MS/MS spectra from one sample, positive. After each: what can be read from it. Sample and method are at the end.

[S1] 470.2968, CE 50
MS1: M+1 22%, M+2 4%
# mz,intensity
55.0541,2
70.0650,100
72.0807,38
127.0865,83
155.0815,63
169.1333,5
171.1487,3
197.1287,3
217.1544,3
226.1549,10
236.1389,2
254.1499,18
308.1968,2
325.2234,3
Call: C22H40N5O6+; most likely C22H39N5O6 as [M+H]+. No structure assigned. Likely class: Polypeptides. (p = 0.99). RT 4.5 min.
Peak formulas, by exact mass: 70.0650 C4H8N+ | 72.0807 C4H10N+ | 127.0865 C6H11N2O+ | 155.0815 C7H11N2O2+ | 169.1333 C9H17N2O+ | 226.1549 C11H20N3O2+ | 254.1499 C12H20N3O3+
Candidates for C22H39N5O6 [M+H]+, with the chance of each: CC(C)C(NC(=O)C(NC(=O)C(NC(=O)C1CCCN1C(=O)CN)C(C)C)C(C)C)C(=O)O (in silico): 21% | something else: 79%

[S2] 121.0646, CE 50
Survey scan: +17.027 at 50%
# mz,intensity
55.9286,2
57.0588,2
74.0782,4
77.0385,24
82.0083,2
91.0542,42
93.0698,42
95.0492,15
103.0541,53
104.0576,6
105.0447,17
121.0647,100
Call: The ion is C8H9O+. (p = 1.00). RT 3.6 min.
Peak formulas, by exact mass: 77.0385 C6H5+ loss of C2H4O | 91.0542 C7H7+ loss of CH2O | 93.0698 C7H9+ loss of CO | 95.0492 C6H7O+ loss of C2H2 | 103.0541 C8H7+ loss of H2O | 121.0647 C8H9O+ (precursor)

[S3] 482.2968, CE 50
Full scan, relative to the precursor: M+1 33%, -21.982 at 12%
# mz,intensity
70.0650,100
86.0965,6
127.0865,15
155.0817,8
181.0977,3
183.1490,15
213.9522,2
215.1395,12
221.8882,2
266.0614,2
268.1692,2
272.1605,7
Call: C23H40N5O6+; most likely C23H39N5O6 as [M+H]+. No structure assigned. Likely class: Polypeptides. (p = 0.99). RT 3.6 min.
Peak formulas, by exact mass: 70.0650 C4H8N+ | 86.0965 C5H12N+ | 127.0865 C6H11N2O+ | 155.0817 C7H11N2O2+ | 183.1490 C10H19N2O+ | 215.1395 C10H19N2O3+ | 272.1605 C12H22N3O4+
Candidates for C23H39N5O6 [M+H]+, with the chance of each: CC(C)CC(NC(=O)C1CCCN1)C(=O)NCC(=O)N1CCCC1C(=O)NC(C(=O)O)C(C)C (in silico): 10% | CCC(C)C(NC(=O)C1CCCN1)C(=O)NCC(=O)N1CCCC1C(=O)NC(C(=O)O)C(C)C (in silico): 6% | something else: 84%

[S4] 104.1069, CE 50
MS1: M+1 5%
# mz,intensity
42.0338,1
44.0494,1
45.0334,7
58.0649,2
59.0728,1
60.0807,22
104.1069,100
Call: C5H14NO, seen as [M]+. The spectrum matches Choline, C[N+](C)(C)CCO (MSI level 2). Isomers are not excluded. Class: Organic nitrogen compounds / Organonitrogen compounds. RT 3.5 min.
Peak formulas, by exact mass: 44.0494 C2H6N+ loss of C3H8O | 45.0334 C2H5O+ loss of C3H9N | 58.0649 C3H8N+ dimethyliminium | 60.0807 C3H10N+ protonated trimethylamine | 104.1069 C5H14NO+ (precursor)

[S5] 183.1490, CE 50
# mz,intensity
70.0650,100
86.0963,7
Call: The ion is C10H19N2O+. Likely class: Carboxylic acids and derivatives. (p = 1.00). RT 4.3 min.
Peak formulas, by exact mass: 70.0650 C4H8N+ | 86.0963 C5H12N+ loss of C5H7NO

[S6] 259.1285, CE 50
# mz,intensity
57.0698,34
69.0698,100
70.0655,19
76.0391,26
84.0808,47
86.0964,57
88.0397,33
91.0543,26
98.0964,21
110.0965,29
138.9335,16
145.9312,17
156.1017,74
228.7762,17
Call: C11H19N2O5+; most likely C11H18N2O5 as [M+H]+. No structure assigned. Likely class: Carboxylic acids and derivatives. (p = 0.86). RT 3.9 min.
Peak formulas, by exact mass: 57.0698 C4H9+ | 69.0698 C5H9+ | 70.0655 C4H8N+ | 76.0391 C2H6NO2+ | 84.0808 C5H10N+ | 86.0964 C5H12N+ | 88.0397 C3H6NO2+ | 91.0543 C7H7+ | 98.0964 C6H12N+ | 110.0965 C7H12N+ | 156.1017 C8H14NO2+

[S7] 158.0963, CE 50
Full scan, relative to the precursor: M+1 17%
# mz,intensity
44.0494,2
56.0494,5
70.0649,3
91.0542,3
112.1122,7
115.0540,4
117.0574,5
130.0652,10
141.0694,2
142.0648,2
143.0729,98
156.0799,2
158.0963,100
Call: The ion is C11H12N+. Possibly formed in the source. (p = 1.00). RT 4.5 min.
Peak formulas, by exact mass: 56.0494 C3H6N+ | 130.0652 C9H8N+ loss of C2H4 | 143.0729 C10H9N+• | 158.0963 C11H12N+ (precursor)

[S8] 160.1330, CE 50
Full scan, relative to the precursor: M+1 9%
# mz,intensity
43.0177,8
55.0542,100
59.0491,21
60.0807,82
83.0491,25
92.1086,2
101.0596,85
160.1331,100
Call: The ion is C8H18NO2+. (p = 1.00). RT 3.9 min.
Peak formulas, by exact mass: 43.0177 C2H3O+ | 55.0542 C4H7+ | 59.0491 C3H7O+ | 60.0807 C3H10N+ | 83.0491 C5H7O+ loss of C3H11NO | 101.0596 C5H9O2+ loss of C3H9N | 160.1331 C8H18NO2+ (precursor)

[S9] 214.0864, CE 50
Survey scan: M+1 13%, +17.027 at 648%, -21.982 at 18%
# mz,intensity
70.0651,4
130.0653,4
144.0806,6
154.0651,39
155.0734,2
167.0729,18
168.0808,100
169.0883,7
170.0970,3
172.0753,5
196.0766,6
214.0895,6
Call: C13H12NO2+; most likely C13H11NO2 as [M+H]+. No structure assigned. (p = 0.95). RT 4.5 min.
Peak formulas, by exact mass: 130.0653 C9H8N+ loss of C4H4O2 | 144.0806 C10H10N+ loss of C3H2O2 | 154.0651 C11H8N+ loss of C2H4O2 | 167.0729 C12H9N+• | 168.0808 C12H10N+ loss of CH2O2 | 172.0753 C11H10NO+ loss of C2H2O
Candidates for C13H11NO2 [M+H]+, with the chance of each: 5-(1H-indol-3-yl)penta-2,4-dienoic acid, O=C(O)C=CC=Cc1c[nH]c2ccccc12: 7% | 2-(3H-pyrrolo[1,2-a]indol-3-yl)acetic acid, O=C(O)CC1C=Cn2c1cc1ccccc12: 5% | something else: 88%

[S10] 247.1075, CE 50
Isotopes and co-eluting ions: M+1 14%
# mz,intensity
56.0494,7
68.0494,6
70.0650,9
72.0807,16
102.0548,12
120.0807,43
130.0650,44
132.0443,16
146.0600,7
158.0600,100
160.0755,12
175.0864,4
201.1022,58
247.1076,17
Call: C13H15N2O3+; most likely C13H14N2O3 as [M+H]+. No structure assigned. Likely class: Carboxylic acids and derivatives. (p = 0.96). RT 3.7 min.
Peak formulas, by exact mass: 56.0494 C3H6N+ | 68.0494 C4H6N+ | 70.0650 C4H8N+ | 72.0807 C4H10N+ | 102.0548 C4H8NO2+ | 120.0807 C8H10N+ | 130.0650 C9H8N+ | 132.0443 C8H6NO+ | 146.0600 C9H8NO+ | 158.0600 C10H8NO+ loss of C3H7NO2 | 160.0755 C10H10NO+ loss of C3H5NO2 | 175.0864 C10H11N2O+ loss of C3H4O2 | 201.1022 C12H13N2O+ loss of CH2O2 | 247.1076 C13H15N2O3+ (precursor)
Candidates for C13H14N2O3 [M+H]+, with the chance of each: CC1NC(C(=O)O)CC12C(=O)Nc1ccccc12 (in silico): 10% | CC1NC(C)C2(OC1=O)C(=O)Nc1ccccc12 (in silico): 3% | something else: 87%

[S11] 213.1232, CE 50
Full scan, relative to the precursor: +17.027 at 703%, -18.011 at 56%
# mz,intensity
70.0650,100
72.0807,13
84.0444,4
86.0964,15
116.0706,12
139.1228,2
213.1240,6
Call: The ion is C10H17N2O3+. Likely class: Carboxylic acids and derivatives. Possibly formed in the source. (p = 1.00). RT 4.2 min.
Peak formulas, by exact mass: 70.0650 C4H8N+ | 72.0807 C4H10N+ | 86.0964 C5H12N+ | 116.0706 C5H10NO2+ loss of C5H7NO | 213.1240 C10H17N2O3+ (precursor)

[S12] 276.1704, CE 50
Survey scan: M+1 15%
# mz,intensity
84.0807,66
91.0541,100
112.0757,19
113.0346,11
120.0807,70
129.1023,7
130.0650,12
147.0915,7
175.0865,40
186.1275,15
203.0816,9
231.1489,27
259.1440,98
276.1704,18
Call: The ion is C15H22N3O2+. Likely class: Carboxylic acids and derivatives. (p = 1.00). RT 4.4 min.
Peak formulas, by exact mass: 84.0807 C5H10N+ | 91.0541 C7H7+ | 112.0757 C6H10NO+ | 113.0346 C4H5N2O2+ | 120.0807 C8H10N+ | 129.1023 C6H13N2O+ | 130.0650 C9H8N+ | 147.0915 C9H11N2+ | 175.0865 C10H11N2O+ | 186.1275 C13H16N+ loss of C2H6N2O2 | 203.0816 C11H11N2O2+ loss of C4H11N | 231.1489 C14H19N2O+ loss of CH3NO | 259.1440 C15H19N2O2+ loss of NH3 | 276.1704 C15H22N3O2+ (precursor)

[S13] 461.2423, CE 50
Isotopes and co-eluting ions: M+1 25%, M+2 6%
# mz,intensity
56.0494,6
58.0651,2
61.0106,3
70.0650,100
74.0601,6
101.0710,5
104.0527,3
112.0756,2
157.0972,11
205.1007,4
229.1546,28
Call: The ion is C20H37N4O6S+. Likely class: Carboxylic acids and derivatives. (p = 1.00). RT 3.8 min.
Peak formulas, by exact mass: 56.0494 C3H6N+ | 70.0650 C4H8N+ | 74.0601 C3H8NO+ | 101.0710 C4H9N2O+ | 157.0972 C7H13N2O2+ | 229.1546 C11H21N2O3+

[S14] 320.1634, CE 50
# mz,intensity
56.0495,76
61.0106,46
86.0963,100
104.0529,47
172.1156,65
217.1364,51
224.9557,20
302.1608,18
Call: C13H26N3O4S+; most likely C13H25N3O4S as [M+H]+. No structure assigned. Likely class: Carboxylic acids and derivatives. (p = 0.98). RT 3.9 min.
Peak formulas, by exact mass: 56.0495 C3H6N+ | 61.0106 C2H5S+ | 86.0963 C5H12N+ | 104.0529 C4H10NS+ | 172.1156 C9H18NS+ | 217.1364 C10H21N2OS+
Candidates for C13H25N3O4S [M+H]+, with the chance of each: Met-Ile-Gly, CCC(C)C(NC(=O)C(N)CCSC)C(=O)NCC(=O)O: 35% | Met-Leu-Gly, CSCCC(N)C(=O)NC(CC(C)C)C(=O)NCC(=O)O: 8% | something else: 57%

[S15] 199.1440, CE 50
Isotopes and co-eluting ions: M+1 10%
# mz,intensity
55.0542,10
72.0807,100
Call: The ion is C10H19N2O2+. Likely class: Carboxylic acids and derivatives. (p = 1.00). RT 3.6 min.
Peak formulas, by exact mass: 55.0542 C4H7+ | 72.0807 C4H10N+
Candidates, with the chance of each: 3,6-Diisopropylpiperazine-2,5-dione, CC(C)C1NC(=O)C(C(C)C)NC1=O as [M+H]+: 34% | Valylvaline, CC(C)C(N)C(=O)NC(C(=O)O)C(C)C as [M+H-H2O]+: 5% | 3-ethyl-3-methyl-6-propan-2-ylpiperazine-2,5-dione, CCC1(C)NC(=O)C(C(C)C)NC1=O as [M+H]+: 4% | 3-propan-2-yl-6-propylpiperazine-2,5-dione, CCCC1NC(=O)C(C(C)C)NC1=O as [M+H]+: 4% | something else: 53%

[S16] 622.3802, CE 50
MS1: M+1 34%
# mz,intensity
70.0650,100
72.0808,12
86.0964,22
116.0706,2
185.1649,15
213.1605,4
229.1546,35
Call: C31H52N5O8+ fits the precursor and fragments; [M+H]+ of C31H51N5O8. Structure not assigned. RT 4.3 min.
Peak formulas, by exact mass: 70.0650 C4H8N+ | 72.0808 C4H10N+ | 86.0964 C5H12N+ | 185.1649 C10H21N2O+ | 229.1546 C11H21N2O3+

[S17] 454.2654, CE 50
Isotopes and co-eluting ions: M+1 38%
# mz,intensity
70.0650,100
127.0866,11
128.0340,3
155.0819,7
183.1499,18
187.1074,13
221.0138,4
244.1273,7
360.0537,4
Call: C21H36N5O6+; most likely C21H35N5O6 as [M+H]+. No structure assigned. Likely class: Polypeptides. (p = 0.99). RT 4.1 min.
Peak formulas, by exact mass: 70.0650 C4H8N+ | 127.0866 C6H11N2O+ | 155.0819 C7H11N2O2+ | 183.1499 C10H19N2O+ | 187.1074 C8H15N2O3+

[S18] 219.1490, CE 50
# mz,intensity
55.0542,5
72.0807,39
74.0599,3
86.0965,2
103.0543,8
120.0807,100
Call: The ion is C13H19N2O+. (p = 1.00). RT 3.6 min.
Peak formulas, by exact mass: 55.0542 C4H7+ | 72.0807 C4H10N+ | 103.0543 C8H7+ | 120.0807 C8H10N+ loss of C5H9NO

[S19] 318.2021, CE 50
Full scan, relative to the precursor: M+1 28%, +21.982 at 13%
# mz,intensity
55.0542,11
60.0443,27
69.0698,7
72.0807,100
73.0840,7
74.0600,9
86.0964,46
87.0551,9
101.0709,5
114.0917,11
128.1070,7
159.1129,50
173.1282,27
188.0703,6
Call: C14H28N3O5+; most likely C14H27N3O5 as [M+H]+. No structure assigned. Likely class: Carboxylic acids and derivatives. (p = 0.99). RT 4.1 min.
Peak formulas, by exact mass: 55.0542 C4H7+ | 60.0443 C2H6NO+ | 69.0698 C5H9+ | 72.0807 C4H10N+ | 74.0600 C3H8NO+ | 86.0964 C5H12N+ | 87.0551 C3H7N2O+ | 101.0709 C4H9N2O+ | 114.0917 C6H12NO+ | 128.1070 C7H14NO+ | 159.1129 C7H15N2O2+ | 173.1282 C8H17N2O2+
Candidates for C14H27N3O5 [M+H]+, with the chance of each: Ser-Val-Leu, CC(C)CC(NC(=O)C(NC(=O)C(N)CO)C(C)C)C(=O)O: 12% | Ser-Leu-Val, CC(C)CC(NC(=O)C(N)CO)C(=O)NC(C(=O)O)C(C)C: 6% | Ser-Val-Ile, CCC(C)C(NC(=O)C(NC(=O)C(N)CO)C(C)C)C(=O)O: 4% | something else: 78%

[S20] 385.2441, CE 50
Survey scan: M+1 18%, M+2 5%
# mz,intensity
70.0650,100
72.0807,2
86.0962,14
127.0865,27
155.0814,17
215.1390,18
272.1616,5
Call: C18H33N4O5+; most likely C18H32N4O5 as [M+H]+. No structure assigned. Likely class: Polypeptides. (p = 1.00). RT 3.8 min.
Peak formulas, by exact mass: 70.0650 C4H8N+ | 86.0962 C5H12N+ | 127.0865 C6H11N2O+ | 155.0814 C7H11N2O2+ | 215.1390 C10H19N2O3+
Candidates for C18H32N4O5 [M+H]+, with the chance of each: CCC(C)C(N)C(=O)NCC(=O)N1CCCC1C(=O)NC(C(=O)O)C(C)C (in silico): 12% | something else: 88%

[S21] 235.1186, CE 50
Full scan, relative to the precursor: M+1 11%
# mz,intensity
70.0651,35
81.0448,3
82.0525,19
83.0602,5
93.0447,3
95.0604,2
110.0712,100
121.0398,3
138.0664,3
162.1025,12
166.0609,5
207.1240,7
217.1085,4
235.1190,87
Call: Cyclo(his-pro), C11H14N4O2, [M+H]+, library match (level 2). SMILES O=C1NC(Cc2cnc[nH]2)C(=O)N2CCCC12 Regioisomers cannot be ruled out by MS2. Compound class: Carboxylic acids and derivatives. RT 3.6 min.
Peak formulas, by exact mass: 70.0651 C4H8N+ | 81.0448 C4H5N2+ | 83.0602 C4H7N2+ | 93.0447 C5H5N2+ | 95.0604 C5H7N2+ | 110.0712 C5H8N3+ | 121.0398 C6H5N2O+ | 138.0664 C6H8N3O+ loss of C5H7NO | 162.1025 C9H12N3+ loss of C2H3NO2 | 166.0609 C7H8N3O2+ loss of C4H7N | 207.1240 C10H15N4O+ loss of CO | 217.1085 C11H13N4O+ loss of H2O | 235.1190 C11H15N4O2+ (precursor)

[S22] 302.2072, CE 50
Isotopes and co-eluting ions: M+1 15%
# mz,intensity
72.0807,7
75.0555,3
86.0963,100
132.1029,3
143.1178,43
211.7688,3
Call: C14H28N3O4+; most likely C14H27N3O4 as [M+H]+. No structure assigned. (p = 0.96). RT 3.6 min.
Peak formulas, by exact mass: 72.0807 C4H10N+ | 86.0963 C5H12N+ | 143.1178 C7H15N2O+
Candidates for C14H27N3O4 [M+H]+, with the chance of each: Gly-Ile-Ile, CCC(C)C(NC(=O)C(NC(=O)CN)C(C)CC)C(=O)O: 17% | Gly-Leu-Ile, CCC(C)C(NC(=O)C(CC(C)C)NC(=O)CN)C(=O)O: 5% | Gly-Ile-Leu, CCC(C)C(NC(=O)CN)C(=O)NC(CC(C)C)C(=O)O: 4% | something else: 74%

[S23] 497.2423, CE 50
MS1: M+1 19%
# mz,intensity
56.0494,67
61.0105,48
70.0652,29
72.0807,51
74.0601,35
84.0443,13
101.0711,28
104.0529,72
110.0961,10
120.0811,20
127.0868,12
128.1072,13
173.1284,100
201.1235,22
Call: C23H37N4O6S+; most likely C23H36N4O6S as [M+H]+. No structure assigned. (p = 0.98). RT 3.7 min.
Peak formulas, by exact mass: 56.0494 C3H6N+ | 61.0105 C2H5S+ | 70.0652 C4H8N+ | 72.0807 C4H10N+ | 74.0601 C3H8NO+ | 84.0443 C4H6NO+ | 101.0711 C4H9N2O+ | 104.0529 C4H10NS+ | 110.0961 C7H12N+ | 120.0811 C8H10N+ | 127.0868 C6H11N2O+ | 128.1072 C7H14NO+ | 173.1284 C8H17N2O2+ | 201.1235 C9H17N2O3+
Candidates for C23H36N4O6S [M+H]+, with the chance of each: CSCCC(NC(=O)C(NC(=O)C(N)C(C)O)C(C)C)C(=O)NC(Cc1ccccc1)C(=O)O (in silico): 16% | something else: 84%

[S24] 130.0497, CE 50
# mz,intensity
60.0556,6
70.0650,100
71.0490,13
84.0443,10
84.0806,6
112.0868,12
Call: The ion is C5H8NO3+. Likely class: Carboxylic acids and derivatives. (p = 1.00). RT 3.7 min.
Peak formulas, by exact mass: 71.0490 C4H7O+ loss of CHNO2 | 84.0443 C4H6NO+ loss of CH2O2
Candidates, with the chance of each: Pyroglutamic acid, O=C1CCC(C(=O)O)N1 as [M+H]+: 37% | glutamic acid, NC(CCC(=O)O)C(=O)O as [M+H-H2O]+: 9% | 4-Oxoproline, O=C1CNC(C(=O)O)C1 as [M+H]+: 4% | something else: 50%

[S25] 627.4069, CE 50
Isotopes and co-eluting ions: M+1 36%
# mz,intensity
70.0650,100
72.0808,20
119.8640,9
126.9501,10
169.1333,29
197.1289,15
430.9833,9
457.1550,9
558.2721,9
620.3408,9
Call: The ion is C30H55N6O8+. (p = 0.99). RT 3.9 min.
Peak formulas, by exact mass: 70.0650 C4H8N+ | 72.0808 C4H10N+ | 169.1333 C9H17N2O+ | 197.1289 C10H17N2O2+
Candidates for C15H27N3O4 [2M+H]+, with the chance of each: Pro-Val-Val, CC(C)C(NC(=O)C(NC(=O)C1CCCN1)C(C)C)C(=O)O: 30% | something else: 70%

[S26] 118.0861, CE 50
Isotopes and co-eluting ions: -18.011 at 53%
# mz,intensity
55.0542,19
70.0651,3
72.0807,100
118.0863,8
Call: The ion is C5H12NO2+. Likely class: Carboxylic acids and derivatives. (p = 1.00). RT 3.8 min.
Peak formulas, by exact mass: 55.0542 C4H7+ loss of CH5NO2 | 72.0807 C4H10N+ loss of CH2O2 | 118.0863 C5H12NO2+ (precursor)

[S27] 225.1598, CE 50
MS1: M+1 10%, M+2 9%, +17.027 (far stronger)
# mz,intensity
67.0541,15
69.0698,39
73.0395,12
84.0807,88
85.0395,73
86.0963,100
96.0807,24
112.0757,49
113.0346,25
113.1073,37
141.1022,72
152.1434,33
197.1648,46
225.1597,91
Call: Tentative composition C12H21N2O2+. (p = 0.80). RT 4.5 min.
Peak formulas, by exact mass: 67.0541 C5H7+ | 69.0698 C5H9+ | 73.0395 C2H5N2O+ | 84.0807 C5H10N+ | 85.0395 C3H5N2O+ | 86.0963 C5H12N+ | 96.0807 C6H10N+ | 112.0757 C6H10NO+ | 113.0346 C4H5N2O2+ | 113.1073 C6H13N2+ | 141.1022 C7H13N2O+ loss of C5H8O | 152.1434 C10H18N+ loss of C2H3NO2 | 197.1648 C11H21N2O+ loss of CO | 225.1597 C12H21N2O2+ (precursor)

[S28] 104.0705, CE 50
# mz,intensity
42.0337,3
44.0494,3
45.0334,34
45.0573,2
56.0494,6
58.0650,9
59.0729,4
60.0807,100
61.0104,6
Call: C4H10NO2+; most likely C4H9NO2 as [M+H]+. No structure assigned. (p = 0.96). RT 3.9 min.
Peak formulas, by exact mass: 45.0334 C2H5O+ loss of C2H5NO | 56.0494 C3H6N+ loss of CH4O2 | 58.0650 C3H8N+ loss of CH2O2 | 60.0807 C3H10N+ loss of CO2
Candidates, with the chance of each: 3-aminoisobutanoic acid, CC(CN)C(=O)O as [M+H]+: 10% | carboxy(trimethyl)azanium, C[N+](C)(C)C(=O)O as [M]+: 6% | gamma-Aminobutyric acid, NCCCC(=O)O as [M+H]+: 4% | something else: 80%

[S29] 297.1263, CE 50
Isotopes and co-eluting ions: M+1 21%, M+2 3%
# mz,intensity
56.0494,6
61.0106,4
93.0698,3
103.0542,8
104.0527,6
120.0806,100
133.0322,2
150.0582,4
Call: [M+H]+ of H-Phe-Met-OH (C14H20N2O3S); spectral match. CSCCC(NC(=O)C(N)Cc1ccccc1)C(=O)O Isomers are not excluded. Compound class: Carboxylic acids and derivatives. RT 3.4 min.
Peak formulas, by exact mass: 56.0494 C3H6N+ | 103.0542 C8H7+ | 104.0527 C4H10NS+ | 120.0806 C8H10N+ phenylalanine immonium | 133.0322 C5H9O2S+ from *C(CCSC)C(=O)O | 150.0582 C5H12NO2S+ from *NC(CCSC)C(=O)O

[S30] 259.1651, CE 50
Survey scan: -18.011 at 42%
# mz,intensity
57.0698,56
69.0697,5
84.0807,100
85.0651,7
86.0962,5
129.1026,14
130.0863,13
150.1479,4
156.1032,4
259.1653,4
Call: C12H23N2O4+; most likely C12H22N2O4 as [M+H]+. No structure assigned. Likely class: Carboxylic acids and derivatives. (p = 0.98). RT 3.5 min.
Peak formulas, by exact mass: 57.0698 C4H9+ | 69.0697 C5H9+ | 84.0807 C5H10N+ | 85.0651 C5H9O+ | 86.0962 C5H12N+ | 129.1026 C6H13N2O+ | 130.0863 C6H12NO2+ | 259.1653 C12H23N2O4+ (precursor)

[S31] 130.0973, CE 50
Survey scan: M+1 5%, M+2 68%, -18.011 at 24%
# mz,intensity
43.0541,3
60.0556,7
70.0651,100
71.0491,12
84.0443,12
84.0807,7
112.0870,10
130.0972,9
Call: The ion is C5H12N3O+. (p = 1.00). RT 3.8 min.
Peak formulas, by exact mass: 70.0651 C4H8N+ loss of CH4N2O | 71.0491 C4H7O+ loss of CH5N3 | 84.0443 C4H6NO+ loss of CH6N2 | 112.0870 C5H10N3+ loss of H2O | 130.0972 C5H12N3O+ (precursor)

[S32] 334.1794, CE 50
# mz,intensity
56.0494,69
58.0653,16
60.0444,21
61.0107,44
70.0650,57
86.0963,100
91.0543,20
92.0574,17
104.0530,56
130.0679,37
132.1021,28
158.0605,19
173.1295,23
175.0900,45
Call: C14H28N3O4S+; most likely C14H27N3O4S as [M+H]+. No structure assigned. Likely class: Carboxylic acids and derivatives. (p = 0.99). RT 4.5 min.
Peak formulas, by exact mass: 56.0494 C3H6N+ | 58.0653 C3H8N+ | 60.0444 C2H6NO+ | 61.0107 C2H5S+ | 70.0650 C4H8N+ | 86.0963 C5H12N+ | 91.0543 C7H7+ | 104.0530 C4H10NS+ | 130.0679 C6H12NS+ | 132.1021 C6H14NO2+ | 158.0605 C10H8NO+ | 175.0900 C7H15N2OS+

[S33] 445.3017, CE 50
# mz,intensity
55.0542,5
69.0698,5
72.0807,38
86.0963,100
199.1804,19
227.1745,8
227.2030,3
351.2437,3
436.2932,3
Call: C21H41N4O6+; most likely C21H40N4O6 as [M+H]+. No structure assigned. (p = 0.99). RT 3.5 min.
Peak formulas, by exact mass: 55.0542 C4H7+ | 69.0698 C5H9+ | 72.0807 C4H10N+ | 86.0963 C5H12N+ | 199.1804 C11H23N2O+ | 227.1745 C12H23N2O2+

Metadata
Species: Escherichia coli
Instrument: Thermo Orbitrap Exploris 240
Run details: dose: 4x MIC; strain: clinical isolate; material: culture supernatant; time: 4 h
Title: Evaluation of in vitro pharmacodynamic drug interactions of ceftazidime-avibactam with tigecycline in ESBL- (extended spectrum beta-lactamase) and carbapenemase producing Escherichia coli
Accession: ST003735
